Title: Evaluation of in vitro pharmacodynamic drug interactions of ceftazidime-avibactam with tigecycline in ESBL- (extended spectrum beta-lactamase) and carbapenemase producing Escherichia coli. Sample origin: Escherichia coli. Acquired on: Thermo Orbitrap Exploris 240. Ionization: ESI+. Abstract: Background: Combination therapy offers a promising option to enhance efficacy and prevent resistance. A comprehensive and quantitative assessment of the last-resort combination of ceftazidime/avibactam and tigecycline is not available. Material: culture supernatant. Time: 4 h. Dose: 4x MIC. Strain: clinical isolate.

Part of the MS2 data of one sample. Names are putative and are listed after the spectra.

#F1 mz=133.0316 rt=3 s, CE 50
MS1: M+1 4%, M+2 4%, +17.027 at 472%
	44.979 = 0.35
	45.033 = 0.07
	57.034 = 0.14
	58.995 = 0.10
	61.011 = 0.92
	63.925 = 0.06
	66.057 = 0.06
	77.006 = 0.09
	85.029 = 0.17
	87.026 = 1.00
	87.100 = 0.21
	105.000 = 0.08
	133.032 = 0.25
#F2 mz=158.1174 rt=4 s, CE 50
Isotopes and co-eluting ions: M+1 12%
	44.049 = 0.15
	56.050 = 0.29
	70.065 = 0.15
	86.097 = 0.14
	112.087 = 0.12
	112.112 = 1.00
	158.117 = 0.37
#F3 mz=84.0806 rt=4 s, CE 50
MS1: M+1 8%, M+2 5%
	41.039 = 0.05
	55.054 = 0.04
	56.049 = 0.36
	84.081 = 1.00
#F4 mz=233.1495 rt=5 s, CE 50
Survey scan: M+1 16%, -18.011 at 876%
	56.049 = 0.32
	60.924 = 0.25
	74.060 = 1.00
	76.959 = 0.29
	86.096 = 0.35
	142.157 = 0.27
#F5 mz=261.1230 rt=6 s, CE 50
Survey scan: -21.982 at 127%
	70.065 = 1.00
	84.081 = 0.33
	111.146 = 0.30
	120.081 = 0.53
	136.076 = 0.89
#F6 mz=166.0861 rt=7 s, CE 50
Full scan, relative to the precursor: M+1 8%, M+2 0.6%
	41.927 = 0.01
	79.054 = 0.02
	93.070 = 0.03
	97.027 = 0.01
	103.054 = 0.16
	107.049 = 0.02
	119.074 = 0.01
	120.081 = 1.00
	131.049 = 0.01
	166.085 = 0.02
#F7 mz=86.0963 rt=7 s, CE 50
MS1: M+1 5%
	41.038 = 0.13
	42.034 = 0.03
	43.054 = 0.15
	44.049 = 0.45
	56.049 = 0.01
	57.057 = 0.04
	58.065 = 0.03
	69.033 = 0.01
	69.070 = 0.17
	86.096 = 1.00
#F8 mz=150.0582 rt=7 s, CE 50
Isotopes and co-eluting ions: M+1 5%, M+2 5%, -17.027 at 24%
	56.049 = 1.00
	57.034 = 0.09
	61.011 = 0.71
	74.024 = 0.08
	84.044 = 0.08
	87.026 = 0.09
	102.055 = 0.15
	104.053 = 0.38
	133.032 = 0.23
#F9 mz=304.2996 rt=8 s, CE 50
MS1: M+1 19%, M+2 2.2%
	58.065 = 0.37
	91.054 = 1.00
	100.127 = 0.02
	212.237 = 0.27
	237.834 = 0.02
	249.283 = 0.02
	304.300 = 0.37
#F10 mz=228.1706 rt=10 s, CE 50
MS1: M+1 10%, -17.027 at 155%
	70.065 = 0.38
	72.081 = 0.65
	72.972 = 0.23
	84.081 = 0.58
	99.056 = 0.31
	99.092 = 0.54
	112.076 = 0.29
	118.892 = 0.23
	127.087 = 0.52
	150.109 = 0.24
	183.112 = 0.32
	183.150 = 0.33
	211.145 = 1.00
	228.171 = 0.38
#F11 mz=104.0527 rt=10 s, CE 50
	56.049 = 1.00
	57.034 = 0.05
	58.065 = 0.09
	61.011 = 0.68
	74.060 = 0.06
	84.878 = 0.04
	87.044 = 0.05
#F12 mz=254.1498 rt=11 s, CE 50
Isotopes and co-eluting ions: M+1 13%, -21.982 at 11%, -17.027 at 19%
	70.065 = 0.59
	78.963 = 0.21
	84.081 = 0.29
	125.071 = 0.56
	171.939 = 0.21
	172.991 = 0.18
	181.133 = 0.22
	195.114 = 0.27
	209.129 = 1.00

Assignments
F1 (133.0316): Composition C5H9O2S+; not identified further.
Peak formulas, by exact mass: 133.032 = C5H9O2S+ precursor; 105.000 = C3H5O2S+ loss of C2H4; 87.026 = C4H7S+ loss of CH2O2; 85.029 = C4H5O2+ loss of CH4S; 77.006 = C2H5OS+ loss of C3H4O; 61.011 = C2H5S+ loss of C3H4O2; 58.995 = C2H3S+ loss of C3H6O2; 57.034 = C3H5O+ loss of C2H4OS; 45.033 = C2H5O+ loss of C3H4OS; 44.979 = CHS+ loss of C4H8O2
F2 (158.1174): C8H16NO2+; most likely C8H15NO2 as [M+H]+. No structure assigned.
Peak formulas, by exact mass: 158.117 = C8H16NO2+ precursor; 112.112 = C7H14N+ loss of CH2O2; 86.097 = C5H12N+ loss of C3H4O2; 70.065 = C4H8N+ loss of C4H8O2; 56.050 = C3H6N+ loss of C5H10O2; 44.049 = C2H6N+ loss of C6H10O2
Structure candidates for C8H15NO2 [M+H]+, most likely first: 2-(ethenylamino)-4-methylpentanoic acid, C=CNC(CC(C)C)C(=O)O, p=0.15; 2-methyl-4-(2-methylpropyl)-1,3-oxazolidin-5-one, CC(C)CC1NC(C)OC1=O, p=0.09; 2-(pentylideneamino)propanoic acid, CCCCC=NC(C)C(=O)O, p=0.06; C=CNC(C(=O)O)C(C)CC (in silico), p=0.05; something else, p=0.65
F3 (84.0806): Composition C5H10N+; not identified further.
Peak formulas, by exact mass: 84.081 = C5H10N+ precursor; 56.049 = C3H6N+ loss of C2H4; 55.054 = C4H7+ loss of CH3N; 41.039 = C3H5+ loss of C2H5N
Structure candidates, most likely first: Prolinol, OCC1CCCN1 as [M+H-H2O]+, p=0.14; piperidin-3-ol, OC1CCCNC1 as [M+H-H2O]+, p=0.10; Tetrahydropyridine, C1=CNCCC1 as [M+H]+, p=0.05; something else, p=0.71
F4 (233.1495): C10H21N2O4+; most likely C10H20N2O4 as [M+H]+. No structure assigned.
Peak formulas, by exact mass: 86.096 = C5H12N+ loss of C5H9NO4; 74.060 = C3H8NO+ loss of C7H13NO3; 56.049 = C3H6N+ loss of C7H15NO4
Structure candidates for C10H20N2O4 [M+H]+, most likely first: Threonylleucine, CC(C)CC(NC(=O)C(N)C(C)O)C(=O)O, p=0.11; Thr-Ile, CCC(C)C(NC(=O)C(N)C(C)O)C(=O)O, p=0.05; something else, p=0.84
F5 (261.1230): [M+H]+ of C14H16N2O3: cyclo(tyrosyl-prolyl), O=C1NC(Cc2ccc(O)cc2)C(=O)N2CCCC12, or an isomer much like it. Class: Carboxylic acids and derivatives.
Peak formulas, by exact mass: 136.076 = C8H10NO+ loss of C6H7NO2; 120.081 = C8H10N+ loss of C6H7NO3; 84.081 = C5H10N+ loss of C9H7NO3; 70.065 = C4H8N+ loss of C10H9NO3
Structure candidates for C14H16N2O3 [M+H]+, most likely first: cyclo(tyrosyl-prolyl), O=C1NC(Cc2ccc(O)cc2)C(=O)N2CCCC12, p=0.43; something else, p=0.57
F6 (166.0861): [M+H]+ of Phenylalanine (C9H11NO2); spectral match. NC(Cc1ccccc1)C(=O)O. Compound class: Organic acids and derivatives > Carboxylic acids and derivatives.
Peak formulas, by exact mass: 166.085 = C9H12NO2+ precursor; 131.049 = C9H7O+ loss of H2O + NH3; 120.081 = C8H10N+ loss of CH2O2; 107.049 = C7H7O+ loss of C2H5NO; 103.054 = C8H7+ loss of CH5NO2; 93.070 = C7H9+ loss of C2H3NO2; 79.054 = C6H7+ loss of C3H5NO2
F7 (86.0963): Composition C5H12N+; not identified further. Possibly formed in the source.
Peak formulas, by exact mass: 86.096 = C5H12N+ precursor; 69.070 = C5H9+ loss of NH3; 58.065 = C3H8N+ loss of C2H4; 44.049 = C2H6N+ loss of C3H6; 43.054 = C3H7+ loss of C2H5N; 42.034 = C2H4N+ loss of C3H8; 41.038 = C3H5+ loss of C2H7N
F8 (150.0582): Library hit: Methionine; C5H11NO2S; [M+H]+; CSCCC(N)C(=O)O.
Peak formulas, by exact mass: 133.032 = C5H9O2S+ loss of NH3; 104.053 = C4H10NS+ loss of CH2O2; 102.055 = C4H8NO2+ loss of CH4S; 87.026 = C4H7S+ loss of CH5NO2; 84.044 = C4H6NO+ loss of CH6OS; 74.024 = C2H4NO2+ loss of C3H8S; 61.011 = C2H5S+ loss of C3H7NO2; 57.034 = C3H5O+ loss of C2H7NOS; 56.049 = C3H6N+ loss of C2H6O2S
F9 (304.2996): Composition C21H38N+; not identified further. Class: Benzene and substituted derivatives.
Peak formulas, by exact mass: 304.300 = C21H38N+ precursor; 212.237 = C14H30N+ loss of C7H8; 91.054 = C7H7+; 58.065 = C3H8N+
F10 (228.1706): Composition C11H22N3O2+; not identified further.
Peak formulas, by exact mass: 228.171 = C11H22N3O2+ precursor; 211.145 = C11H19N2O2+ loss of NH3; 183.112 = C9H15N2O2+ loss of C2H7N; 127.087 = C6H11N2O+ loss of C5H11NO; 112.076 = C6H10NO+ loss of C5H12N2O; 99.092 = C5H11N2+ loss of C6H11NO2; 99.056 = C4H7N2O+ loss of C7H15NO; 84.081 = C5H10N+ loss of C6H12N2O2; 72.081 = C4H10N+ loss of C7H12N2O2; 70.065 = C4H8N+ loss of C7H14N2O2
F11 (104.0527): Composition C4H10NS+; not identified further. Possibly formed in the source.
Peak formulas, by exact mass: 61.011 = C2H5S+ loss of C2H5N; 58.065 = C3H8N+ loss of CH2S; 56.049 = C3H6N+ loss of CH4S
F12 (254.1498): Composition C12H20N3O3+; not identified further. Class: Carboxylic acids and derivatives.
Peak formulas, by exact mass: 209.129 = C11H17N2O2+ loss of CH3NO; 181.133 = C10H17N2O+ loss of C2H3NO2; 125.071 = C6H9N2O+ loss of C6H11NO2; 84.081 = C5H10N+ loss of C7H10N2O3; 70.065 = C4H8N+ loss of C8H12N2O3
